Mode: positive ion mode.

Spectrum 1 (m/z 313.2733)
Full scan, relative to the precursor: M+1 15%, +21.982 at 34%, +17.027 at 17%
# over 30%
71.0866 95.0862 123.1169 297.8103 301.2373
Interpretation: Ion formula C19H37O3+; adduct and structure open. RT = 105 s.
Fragment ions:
m/z 123.1169 C9H15+ (loss of C10H22O3)
m/z 95.0862 C7H11+
m/z 71.0866 C5H11+

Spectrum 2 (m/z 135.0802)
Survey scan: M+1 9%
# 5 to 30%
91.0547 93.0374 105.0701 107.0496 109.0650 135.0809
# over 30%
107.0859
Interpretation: Ion formula C9H11O+; adduct and structure open. Class: Benzene and substituted derivatives. Possibly formed in the source. RT = 49 s.
Fragment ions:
m/z 135.0809 C9H11O+ (precursor)
m/z 109.0650 C7H9O+ (loss of C2H2)
m/z 107.0859 C8H11+ (loss of CO)
m/z 107.0496 C7H7O+ (loss of C2H4)
m/z 105.0701 C8H9+ (loss of CH2O)
m/z 91.0547 C7H7+ (loss of C2H4O)

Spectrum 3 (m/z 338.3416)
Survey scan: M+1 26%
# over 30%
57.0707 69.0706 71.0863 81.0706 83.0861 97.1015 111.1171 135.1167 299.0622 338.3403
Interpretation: [M+H]+ of FA 22:1 amide, C22H43NO. RT = 255 s.
Fragment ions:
m/z 338.3403 C22H44NO+ (precursor)
m/z 135.1167 C10H15+
m/z 111.1171 C8H15+
m/z 97.1015 C7H13+
m/z 83.0861 C6H11+
m/z 81.0706 C6H9+
m/z 71.0863 C5H11+
m/z 69.0706 C5H9+
m/z 57.0707 C4H9+

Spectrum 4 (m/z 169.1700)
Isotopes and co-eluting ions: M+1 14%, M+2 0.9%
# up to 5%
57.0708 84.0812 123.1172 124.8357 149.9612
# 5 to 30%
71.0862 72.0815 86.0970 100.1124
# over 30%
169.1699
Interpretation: Ion formula C10H21N2+; adduct and structure open. RT = 220 s.
Fragment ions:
m/z 169.1699 C10H21N2+ (precursor)
m/z 123.1172 C9H15+ (loss of CH6N2)
m/z 100.1124 C6H14N+ (loss of C4H7N)
m/z 86.0970 C5H12N+ (loss of C5H9N)
m/z 84.0812 C5H10N+ (loss of C5H11N)
m/z 72.0815 C4H10N+ (loss of C6H11N)
m/z 71.0862 C5H11+ (loss of C5H10N2)
m/z 57.0708 C4H9+ (loss of C6H12N2)

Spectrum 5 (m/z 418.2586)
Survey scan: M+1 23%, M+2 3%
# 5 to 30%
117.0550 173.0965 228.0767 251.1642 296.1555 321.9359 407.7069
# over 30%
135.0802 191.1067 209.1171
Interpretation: Ion C24H36NO5+, likely [M+NH4]+ of C24H32O5; structure open. Class: Benzene and substituted derivatives. RT = 229 s.
Ranked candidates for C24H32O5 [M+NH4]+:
CCCOCC(O)COc1ccc(C(C)(C)c2ccc(OCC3CO3)cc2)cc1: 27%
CC(C)OCC(O)COc1ccc(C(C)(C)c2ccc(OCC3CO3)cc2)cc1 (in silico): 16%
not listed: 57%
Fragment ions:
m/z 251.1642 C15H23O3+ (loss of C9H13NO2)
m/z 209.1171 C12H17O3+
m/z 191.1067 C12H15O2+
m/z 173.0965 C12H13O+
m/z 135.0802 C9H11O+
m/z 117.0550 C5H9O3+

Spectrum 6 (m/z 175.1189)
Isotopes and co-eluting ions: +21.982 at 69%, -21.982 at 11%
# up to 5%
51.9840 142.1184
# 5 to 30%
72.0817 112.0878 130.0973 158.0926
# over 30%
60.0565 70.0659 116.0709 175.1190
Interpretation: Level 2: Arginine | C6H14N4O2 | [M+H]+ | N=C(N)NCCCC(N)C(=O)O. Compound class: Organic acids and derivatives / Carboxylic acids and derivatives. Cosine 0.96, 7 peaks. RT = 26 s.
Fragment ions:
m/z 175.1190 C6H15N4O2+ (precursor)
m/z 158.0926 C6H12N3O2+ (loss of NH3)
m/z 130.0973 C5H12N3O+ (loss of CH3NO)
m/z 116.0709 C5H10NO2+ (loss of CH5N3)
m/z 112.0878 C5H10N3+ (loss of CH5NO2)
m/z 72.0817 C4H10N+ (loss of C2H5N3O2)
m/z 70.0659 C4H8N+ (loss of C2H7N3O2)

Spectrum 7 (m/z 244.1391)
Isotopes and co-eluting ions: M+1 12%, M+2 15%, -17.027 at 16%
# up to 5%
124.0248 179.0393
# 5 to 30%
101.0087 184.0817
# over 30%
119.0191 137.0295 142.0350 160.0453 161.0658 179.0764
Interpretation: Not annotated. RT = 91 s

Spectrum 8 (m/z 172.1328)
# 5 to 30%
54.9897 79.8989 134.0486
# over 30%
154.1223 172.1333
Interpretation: Ion formula C9H18NO2+; adduct and structure open. RT = 144 s.
Fragment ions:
m/z 172.1333 C9H18NO2+ (precursor)
m/z 154.1223 C9H16NO+ (loss of H2O)

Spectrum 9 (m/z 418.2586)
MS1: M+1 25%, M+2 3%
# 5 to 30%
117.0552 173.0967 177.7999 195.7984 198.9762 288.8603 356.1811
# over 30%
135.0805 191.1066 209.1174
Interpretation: Ion C24H36NO5+, likely [M+NH4]+ of C24H32O5; structure open. Class: Benzene and substituted derivatives. RT = 266 s.
Ranked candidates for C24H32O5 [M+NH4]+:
CCCOCC(O)COc1ccc(C(C)(C)c2ccc(OCC3CO3)cc2)cc1: 27%
CC(C)OCC(O)COc1ccc(C(C)(C)c2ccc(OCC3CO3)cc2)cc1 (in silico): 16%
not listed: 57%
Fragment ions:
m/z 209.1174 C12H17O3+
m/z 191.1066 C12H15O2+
m/z 173.0967 C12H13O+
m/z 135.0805 C9H11O+
m/z 117.0552 C5H9O3+

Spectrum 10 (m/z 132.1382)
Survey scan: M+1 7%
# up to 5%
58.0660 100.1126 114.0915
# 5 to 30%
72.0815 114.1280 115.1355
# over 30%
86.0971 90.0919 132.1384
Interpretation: Ion formula C7H18NO+; adduct and structure open. Class: Organonitrogen compounds. RT = 101 s.
Fragment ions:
m/z 132.1384 C7H18NO+ (precursor)
m/z 114.1280 C7H16N+ (loss of H2O)
m/z 100.1126 C6H14N+ (loss of CH4O)
m/z 90.0919 C4H12NO+ (loss of C3H6)
m/z 86.0971 C5H12N+ (loss of C2H6O)
m/z 72.0815 C4H10N+ (loss of C3H8O)
m/z 58.0660 C3H8N+ (loss of C4H10O)

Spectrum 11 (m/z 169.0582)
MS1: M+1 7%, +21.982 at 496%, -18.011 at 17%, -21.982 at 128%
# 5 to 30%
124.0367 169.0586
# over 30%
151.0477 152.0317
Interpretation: [M+Na]+ of C5H10N2O3: Glutamine, NC(=O)CCC(N)C(=O)O. Class: Carboxylic acids and derivatives. RT = 12 s.
Ranked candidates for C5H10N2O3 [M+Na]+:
Glutamine, NC(=O)CCC(N)C(=O)O: 94%
not listed: 6%
Fragment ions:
m/z 169.0586 C5H10N2NaO3+ (precursor)
m/z 152.0317 C5H7NNaO3+ (loss of NH3)
m/z 151.0477 C5H8N2NaO2+ (loss of H2O)
m/z 124.0367 C4H7NNaO2+ (loss of CH3NO)

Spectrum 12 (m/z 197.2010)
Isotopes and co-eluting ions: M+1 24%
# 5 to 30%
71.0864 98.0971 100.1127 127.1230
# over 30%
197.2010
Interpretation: Ion formula C12H25N2+; adduct and structure open. RT = 129 s.
Fragment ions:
m/z 197.2010 C12H25N2+ (precursor)
m/z 127.1230 C7H15N2+ (loss of C5H10)
m/z 100.1127 C6H14N+ (loss of C6H11N)
m/z 98.0971 C6H12N+ (loss of C6H13N)
m/z 71.0864 C5H11+ (loss of C7H14N2)

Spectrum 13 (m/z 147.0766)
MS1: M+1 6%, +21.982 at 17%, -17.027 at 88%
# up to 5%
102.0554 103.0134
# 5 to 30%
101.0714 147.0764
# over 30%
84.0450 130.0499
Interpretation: [M+H]+, C5H10N2O3, N=C(O)CCC(N)C(=O)O, Glutamine [level 2]. Belongs to Carboxylic acids and derivatives. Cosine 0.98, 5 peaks. RT = 10 s.
Fragment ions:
m/z 147.0764 C5H11N2O3+ (precursor)
m/z 130.0499 C5H8NO3+ (loss of NH3)
m/z 102.0554 C4H8NO2+ (loss of CH3NO)
m/z 101.0714 C4H9N2O+ (loss of CH2O2)
m/z 84.0450 C4H6NO+ (loss of CH5NO2)

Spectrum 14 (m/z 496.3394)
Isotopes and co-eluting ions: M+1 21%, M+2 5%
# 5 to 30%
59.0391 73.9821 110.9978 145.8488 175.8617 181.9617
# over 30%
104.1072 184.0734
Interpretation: Level 3: LPC 16:0 | C24H50NO7P | [M+H]+. RT = 83 s.
Fragment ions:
m/z 184.0734 C5H15NO4P+
m/z 104.1072 C5H14NO+

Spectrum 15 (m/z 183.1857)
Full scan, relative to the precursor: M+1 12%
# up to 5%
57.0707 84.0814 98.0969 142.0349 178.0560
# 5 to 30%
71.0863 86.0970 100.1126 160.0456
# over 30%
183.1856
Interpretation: Ion formula C11H23N2+; adduct and structure open. RT = 260 s.
Fragment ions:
m/z 183.1856 C11H23N2+ (precursor)
m/z 100.1126 C6H14N+ (loss of C5H9N)
m/z 98.0969 C6H12N+ (loss of C5H11N)
m/z 86.0970 C5H12N+ (loss of C6H11N)
m/z 84.0814 C5H10N+ (loss of C6H13N)
m/z 71.0863 C5H11+ (loss of C6H12N2)
m/z 57.0707 C4H9+ (loss of C7H14N2)

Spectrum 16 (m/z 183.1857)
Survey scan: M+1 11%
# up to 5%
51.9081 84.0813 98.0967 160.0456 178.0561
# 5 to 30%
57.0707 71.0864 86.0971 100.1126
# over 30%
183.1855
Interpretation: Ion formula C11H23N2+; adduct and structure open. RT = 224 s.
Fragment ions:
m/z 183.1855 C11H23N2+ (precursor)
m/z 100.1126 C6H14N+ (loss of C5H9N)
m/z 98.0967 C6H12N+ (loss of C5H11N)
m/z 86.0971 C5H12N+ (loss of C6H11N)
m/z 84.0813 C5H10N+ (loss of C6H13N)
m/z 71.0864 C5H11+ (loss of C6H12N2)
m/z 57.0707 C4H9+ (loss of C7H14N2)

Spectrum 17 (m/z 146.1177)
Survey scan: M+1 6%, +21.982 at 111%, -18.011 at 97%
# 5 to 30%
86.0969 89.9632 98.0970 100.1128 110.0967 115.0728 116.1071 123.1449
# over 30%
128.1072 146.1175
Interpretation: Ion formula C7H16NO2+; adduct and structure open. RT = 9 s.
Fragment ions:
m/z 146.1175 C7H16NO2+ (precursor)
m/z 128.1072 C7H14NO+ (loss of H2O)
m/z 116.1071 C6H14NO+ (loss of CH2O)
m/z 110.0967 C7H12N+ (loss of 2 H2O)
m/z 100.1128 C6H14N+ (loss of CH2O2)
m/z 98.0970 C6H12N+ (loss of CH4O2)
m/z 86.0969 C5H12N+ (loss of C2H4O2)

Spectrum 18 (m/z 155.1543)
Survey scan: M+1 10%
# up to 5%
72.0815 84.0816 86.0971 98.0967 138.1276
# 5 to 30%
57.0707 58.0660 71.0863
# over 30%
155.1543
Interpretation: Ion C9H19N2+, likely [M+H]+ of C9H18N2; structure open. RT = 227 s.
Fragment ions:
m/z 155.1543 C9H19N2+ (precursor)
m/z 138.1276 C9H16N+ (loss of NH3)
m/z 98.0967 C6H12N+ (loss of C3H7N)
m/z 86.0971 C5H12N+ (loss of C4H7N)
m/z 84.0816 C5H10N+ (loss of C4H9N)
m/z 72.0815 C4H10N+ (loss of C5H9N)
m/z 71.0863 C5H11+ (loss of C4H8N2)
m/z 58.0660 C3H8N+ (loss of C6H11N)
m/z 57.0707 C4H9+ (loss of C5H10N2)

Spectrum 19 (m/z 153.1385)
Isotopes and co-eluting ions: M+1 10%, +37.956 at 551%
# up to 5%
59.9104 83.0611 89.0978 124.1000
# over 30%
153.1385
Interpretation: Ion formula C9H17N2+; adduct and structure open. RT = 104 s.
Fragment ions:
m/z 153.1385 C9H17N2+ (precursor)
m/z 83.0611 C4H7N2+ (loss of C5H10)

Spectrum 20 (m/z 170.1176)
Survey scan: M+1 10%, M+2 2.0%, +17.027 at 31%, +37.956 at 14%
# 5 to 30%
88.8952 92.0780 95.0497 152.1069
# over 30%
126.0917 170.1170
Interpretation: Ion formula C9H16NO2+; adduct and structure open. RT = 4 s.
Fragment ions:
m/z 170.1170 C9H16NO2+ (precursor)
m/z 152.1069 C9H14NO+ (loss of H2O)
m/z 126.0917 C7H12NO+ (loss of C2H4O)
m/z 95.0497 C6H7O+ (loss of C3H9NO)

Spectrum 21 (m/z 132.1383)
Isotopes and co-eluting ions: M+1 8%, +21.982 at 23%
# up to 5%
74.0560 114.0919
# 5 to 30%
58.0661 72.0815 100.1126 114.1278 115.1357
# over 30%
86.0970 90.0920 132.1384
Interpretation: Ion formula C7H18NO+; adduct and structure open. Class: Organonitrogen compounds. RT = 78 s.
Fragment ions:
m/z 132.1384 C7H18NO+ (precursor)
m/z 114.1278 C7H16N+ (loss of H2O)
m/z 100.1126 C6H14N+ (loss of CH4O)
m/z 90.0920 C4H12NO+ (loss of C3H6)
m/z 86.0970 C5H12N+ (loss of C2H6O)
m/z 72.0815 C4H10N+ (loss of C3H8O)
m/z 58.0661 C3H8N+ (loss of C4H10O)

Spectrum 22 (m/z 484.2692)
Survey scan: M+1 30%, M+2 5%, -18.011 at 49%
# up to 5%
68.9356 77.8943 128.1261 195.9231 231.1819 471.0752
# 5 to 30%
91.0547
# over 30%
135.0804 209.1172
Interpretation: Ion C28H38NO6+, likely [M+NH4]+ of C28H34O6; structure open. RT = 228 s.
Ranked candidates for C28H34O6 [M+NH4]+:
CC(C)(c1ccc(OCC(O)CO)cc1)c1ccc(OCC(O)COCc2ccccc2)cc1 (in silico): 22%
not listed: 78%
Fragment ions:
m/z 209.1172 C12H17O3+
m/z 135.0804 C9H11O+
m/z 91.0547 C7H7+

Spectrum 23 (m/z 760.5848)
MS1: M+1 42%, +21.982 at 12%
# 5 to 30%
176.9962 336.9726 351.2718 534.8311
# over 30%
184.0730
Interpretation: Level 3: PC 34:1 | C42H82NO8P | [M+H]+. RT = 184 s.
Fragment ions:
m/z 351.2718 C25H35O+
m/z 184.0730 C5H15NO4P+
m/z 176.9962 C5H6O5P+

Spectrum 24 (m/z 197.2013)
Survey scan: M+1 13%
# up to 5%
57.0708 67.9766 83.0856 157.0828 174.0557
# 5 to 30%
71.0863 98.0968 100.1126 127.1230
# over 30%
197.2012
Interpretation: Ion formula C12H25N2+; adduct and structure open. RT = 223 s.
Fragment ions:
m/z 197.2012 C12H25N2+ (precursor)
m/z 127.1230 C7H15N2+ (loss of C5H10)
m/z 100.1126 C6H14N+ (loss of C6H11N)
m/z 98.0968 C6H12N+ (loss of C6H13N)
m/z 83.0856 C6H11+ (loss of C6H14N2)
m/z 71.0863 C5H11+ (loss of C7H14N2)
m/z 57.0708 C4H9+ (loss of C8H16N2)

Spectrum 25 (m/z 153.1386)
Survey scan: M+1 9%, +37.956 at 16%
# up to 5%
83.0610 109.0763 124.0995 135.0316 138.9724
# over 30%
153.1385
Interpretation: Ion formula C9H17N2+; adduct and structure open. RT = 163 s.
Fragment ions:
m/z 153.1385 C9H17N2+ (precursor)
m/z 109.0763 C6H9N2+ (loss of C3H8)
m/z 83.0610 C4H7N2+ (loss of C5H10)

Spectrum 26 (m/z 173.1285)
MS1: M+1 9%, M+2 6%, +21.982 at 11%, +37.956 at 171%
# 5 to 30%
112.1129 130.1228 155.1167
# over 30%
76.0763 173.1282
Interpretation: Ion formula C8H17N2O2+; adduct and structure open. RT = 157 s.
Fragment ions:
m/z 173.1282 C8H17N2O2+ (precursor)
m/z 130.1228 C7H16NO+ (loss of HNCO)
m/z 112.1129 C7H14N+ (loss of CH3NO2)
m/z 76.0763 C3H10NO+ (loss of C5H7NO)

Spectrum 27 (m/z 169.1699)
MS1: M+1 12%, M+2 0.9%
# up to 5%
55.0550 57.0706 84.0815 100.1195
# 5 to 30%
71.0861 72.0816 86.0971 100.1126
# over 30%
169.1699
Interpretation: Ion formula C10H21N2+; adduct and structure open. RT = 266 s.
Fragment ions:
m/z 169.1699 C10H21N2+ (precursor)
m/z 100.1126 C6H14N+ (loss of C4H7N)
m/z 86.0971 C5H12N+ (loss of C5H9N)
m/z 84.0815 C5H10N+ (loss of C5H11N)
m/z 72.0816 C4H10N+ (loss of C6H11N)
m/z 71.0861 C5H11+ (loss of C5H10N2)
m/z 57.0706 C4H9+ (loss of C6H12N2)
m/z 55.0550 C4H7+ (loss of C6H14N2)

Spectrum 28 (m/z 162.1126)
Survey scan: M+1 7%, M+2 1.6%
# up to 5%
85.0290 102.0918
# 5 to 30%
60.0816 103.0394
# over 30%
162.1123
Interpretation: Ion formula C7H16NO3+; adduct and structure open. RT = 11 s.
Fragment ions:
m/z 162.1123 C7H16NO3+ (precursor)
m/z 103.0394 C4H7O3+ (loss of C3H9N)
m/z 102.0918 C5H12NO+ (loss of C2H4O2)
m/z 85.0290 C4H5O2+ (loss of C3H11NO)
m/z 60.0816 C3H10N+ (loss of C4H6O3)

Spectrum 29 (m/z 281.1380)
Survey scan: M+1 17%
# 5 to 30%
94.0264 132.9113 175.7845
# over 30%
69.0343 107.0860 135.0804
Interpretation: Ion formula C15H21O5+; adduct and structure open. RT = 30 s.
Ranked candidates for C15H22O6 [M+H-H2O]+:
Cc1ccc(C2OC(CO)C(O)C(C(O)CO)O2)cc1C: 27%
Cc1ccc(C2OCC(O)C(C(O)C(O)CO)O2)cc1C: 9%
Cc1ccc(C2OCC(O)C(C(O)C(O)CO)O2)c(C)c1: 7%
not listed: 57%
Fragment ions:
m/z 135.0804 C9H11O+ (loss of C6H10O4)
m/z 107.0860 C8H11+ (loss of C7H10O5)
m/z 69.0343 C4H5O+

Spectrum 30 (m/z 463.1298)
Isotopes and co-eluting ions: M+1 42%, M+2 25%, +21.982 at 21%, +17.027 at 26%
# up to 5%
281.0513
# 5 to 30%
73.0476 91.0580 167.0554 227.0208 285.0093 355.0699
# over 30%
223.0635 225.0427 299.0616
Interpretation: Ion formula probably C23H22F3N2O3S+. Class: Organooxygen compounds. RT = 113 s.
Fragment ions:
m/z 285.0093 C12H6F3NO2S+•
m/z 91.0580 C4H11S+

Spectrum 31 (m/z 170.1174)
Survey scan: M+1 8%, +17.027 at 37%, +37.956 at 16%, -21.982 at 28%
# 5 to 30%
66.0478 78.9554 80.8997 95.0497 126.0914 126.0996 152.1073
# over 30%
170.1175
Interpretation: Ion formula C9H16NO2+; adduct and structure open. RT = 51 s.
Fragment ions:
m/z 170.1175 C9H16NO2+ (precursor)
m/z 152.1073 C9H14NO+ (loss of H2O)
m/z 126.0914 C7H12NO+ (loss of C2H4O)
m/z 95.0497 C6H7O+ (loss of C3H9NO)

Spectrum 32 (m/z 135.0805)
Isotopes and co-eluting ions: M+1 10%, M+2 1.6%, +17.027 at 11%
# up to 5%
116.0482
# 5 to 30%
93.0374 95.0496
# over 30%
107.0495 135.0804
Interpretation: Ion formula C9H11O+; adduct and structure open. Possibly formed in the source. RT = 231 s.
Fragment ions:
m/z 135.0804 C9H11O+ (precursor)
m/z 107.0495 C7H7O+ (loss of C2H4)
m/z 95.0496 C6H7O+ (loss of C3H4)

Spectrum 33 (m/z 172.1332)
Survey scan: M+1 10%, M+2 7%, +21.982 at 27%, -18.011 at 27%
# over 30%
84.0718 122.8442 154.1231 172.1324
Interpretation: Ion formula C9H18NO2+; adduct and structure open. RT = 223 s.
Fragment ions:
m/z 172.1324 C9H18NO2+ (precursor)
m/z 154.1231 C9H16NO+ (loss of H2O)

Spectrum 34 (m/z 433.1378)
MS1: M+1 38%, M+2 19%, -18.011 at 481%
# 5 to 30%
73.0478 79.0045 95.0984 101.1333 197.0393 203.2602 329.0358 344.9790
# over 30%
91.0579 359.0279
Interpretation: Unassigned. RT = 103 s

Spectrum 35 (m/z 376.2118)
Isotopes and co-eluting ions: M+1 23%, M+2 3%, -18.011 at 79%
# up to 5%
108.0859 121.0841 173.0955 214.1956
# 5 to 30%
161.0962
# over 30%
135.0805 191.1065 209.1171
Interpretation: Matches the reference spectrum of Bisphenol A (2,3-dihydroxypropyl) glycidyl ether. Formula C21H26O5, ion [M+NH4]+, structure CC(C)(c1ccc(OCC(O)CO)cc1)c1ccc(OCC2CO2)cc1. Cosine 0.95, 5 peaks. RT = 245 s.
Fragment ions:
m/z 209.1171 C12H17O3+ (loss of C9H13NO2)
m/z 191.1065 C12H15O2+ (loss of C9H15NO3)
m/z 173.0955 C12H13O+
m/z 161.0962 C11H13O+
m/z 135.0805 C9H11O+

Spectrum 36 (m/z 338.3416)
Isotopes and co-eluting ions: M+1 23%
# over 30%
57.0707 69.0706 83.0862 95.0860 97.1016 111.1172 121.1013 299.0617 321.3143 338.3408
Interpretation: [M+H]+ of FA 22:1 amide, C22H43NO. RT = 219 s.
Fragment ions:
m/z 338.3408 C22H44NO+ (precursor)
m/z 321.3143 C22H41O+ (loss of NH3)
m/z 121.1013 C9H13+
m/z 111.1172 C8H15+
m/z 97.1016 C7H13+
m/z 95.0860 C7H11+
m/z 83.0862 C6H11+
m/z 69.0706 C5H9+
m/z 57.0707 C4H9+

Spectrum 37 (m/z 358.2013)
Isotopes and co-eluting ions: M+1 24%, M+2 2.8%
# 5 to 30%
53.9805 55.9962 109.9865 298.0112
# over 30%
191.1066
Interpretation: Ion formula C21H28NO4+; adduct and structure open. RT = 2 s.
Fragment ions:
m/z 191.1066 C12H15O2+ (loss of C9H13NO2)
m/z 109.9865 C4NO3+

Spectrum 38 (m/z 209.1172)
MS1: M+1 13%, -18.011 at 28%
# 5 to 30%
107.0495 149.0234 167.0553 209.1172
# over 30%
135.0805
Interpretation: Ion formula C12H17O3+; adduct and structure open. Possibly formed in the source. RT = 254 s.
Fragment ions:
m/z 209.1172 C12H17O3+ (precursor)
m/z 135.0805 C9H11O+ (loss of C3H6O2)
m/z 107.0495 C7H7O+ (loss of C5H10O2)

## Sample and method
Sample origin: Homo sapiens
MS platform: Thermo Scientific Q Exactive Orbitrap
Clinical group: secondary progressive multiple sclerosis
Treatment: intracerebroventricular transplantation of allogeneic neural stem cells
Method: lipidomics positive mode
Material: cerebrospinal fluid
Time: run-in start (before transplantation)
This injection: time group: START
Project: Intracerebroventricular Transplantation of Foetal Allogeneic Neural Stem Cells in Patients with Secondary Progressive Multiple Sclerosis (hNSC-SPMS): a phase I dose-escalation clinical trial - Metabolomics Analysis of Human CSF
